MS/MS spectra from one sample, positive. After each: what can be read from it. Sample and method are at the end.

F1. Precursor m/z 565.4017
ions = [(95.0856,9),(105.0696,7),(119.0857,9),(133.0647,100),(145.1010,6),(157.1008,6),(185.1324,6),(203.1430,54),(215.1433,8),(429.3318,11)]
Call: C40H52O2, [M+H]+: Canthaxanthin (Euglenanone) or an isomer (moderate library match). CC(C=CC=C(C)C=CC1=C(C)C(=O)CCC1(C)C)=CC=CC=C(C)C=CC=C(C)C=CC1=C(C)C(=O)CCC1(C)C. (Prenol lipids). Retention time: 10.0 min.
Assigned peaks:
95.0856 C7H11+
119.0857 C9H11+
133.0647 C9H9O+
145.1010 C11H13+
157.1008 C12H13+
185.1324 C14H17+
203.1430 C14H19O+
215.1433 C15H19O+

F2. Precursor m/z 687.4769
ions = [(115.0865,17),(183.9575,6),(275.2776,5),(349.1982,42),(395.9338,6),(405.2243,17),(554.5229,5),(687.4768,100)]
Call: No confident match or formula. Retention time: 10.2 min.

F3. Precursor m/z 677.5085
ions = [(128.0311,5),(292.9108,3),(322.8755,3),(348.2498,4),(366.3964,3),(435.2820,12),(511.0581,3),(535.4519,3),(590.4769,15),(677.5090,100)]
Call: C37H70N2NaO7+; most likely C37H70N2O7 as [M+Na]+. No structure assigned. (p = 0.93). Retention time: 10.8 min.
Assigned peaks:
128.0311 C3H7NNaO3+
348.2498 C19H35NNaO3+
435.2820 C22H40N2NaO5+
677.5090 C37H70N2NaO7+ (precursor)
Structure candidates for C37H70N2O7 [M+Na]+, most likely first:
CC(C)CCCCCCCCCCCC(=O)OC(CCCCCCCCCCCC(C)C)CC(=O)NCC(=O)NC(CO)C(=O)O: 0.50
NAGlySer 15:0/17:0, CCCCCCCCCCCCCCC(=O)OC(CCCCCCCC)CCCCCCCC(=O)NCC(=O)NC(CO)C(=O)O: 0.11
CCCC(C)CCCCCCCCCC(CC(=O)NCC(=O)NC(CO)C(=O)O)OC(=O)CCCCCCCCCCCC(C)C: 0.04
not listed: 0.35

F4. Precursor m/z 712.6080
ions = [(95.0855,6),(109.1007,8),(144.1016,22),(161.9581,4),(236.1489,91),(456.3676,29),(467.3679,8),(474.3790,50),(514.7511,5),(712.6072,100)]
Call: DGTS or DGTA betaine lipid; DGTS 32:0; C42H81NO7; [M+H]+. Retention time: 10.9 min.
Assigned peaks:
95.0855 C7H11+
109.1007 C8H13+
144.1016 C7H14NO2+
236.1489 C10H22NO5+
456.3676 C26H50NO5+
474.3790 C26H52NO6+
712.6072 C42H82NO7+ (precursor)

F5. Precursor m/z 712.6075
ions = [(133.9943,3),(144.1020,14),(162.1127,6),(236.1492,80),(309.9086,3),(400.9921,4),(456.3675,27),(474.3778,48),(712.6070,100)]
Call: [M+H]+ of DGTS 32:0, C42H81NO7 (rule-based lipid annotation). Retention time: 11.0 min.
Assigned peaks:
144.1020 C7H14NO2+
162.1127 C7H16NO3+
236.1492 C10H22NO5+
456.3675 C26H50NO5+
474.3778 C26H52NO6+
712.6070 C42H82NO7+ (precursor)

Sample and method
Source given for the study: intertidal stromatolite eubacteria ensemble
Mass spectrometer: Q Exactive
Preparation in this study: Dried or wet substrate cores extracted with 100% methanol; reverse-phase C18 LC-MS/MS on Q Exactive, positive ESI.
Extract: methanol (100%)
Setting: Middle of pool
Time: day 2
Method: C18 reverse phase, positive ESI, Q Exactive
Material: stromatolite substrate core
Core depth: top
Data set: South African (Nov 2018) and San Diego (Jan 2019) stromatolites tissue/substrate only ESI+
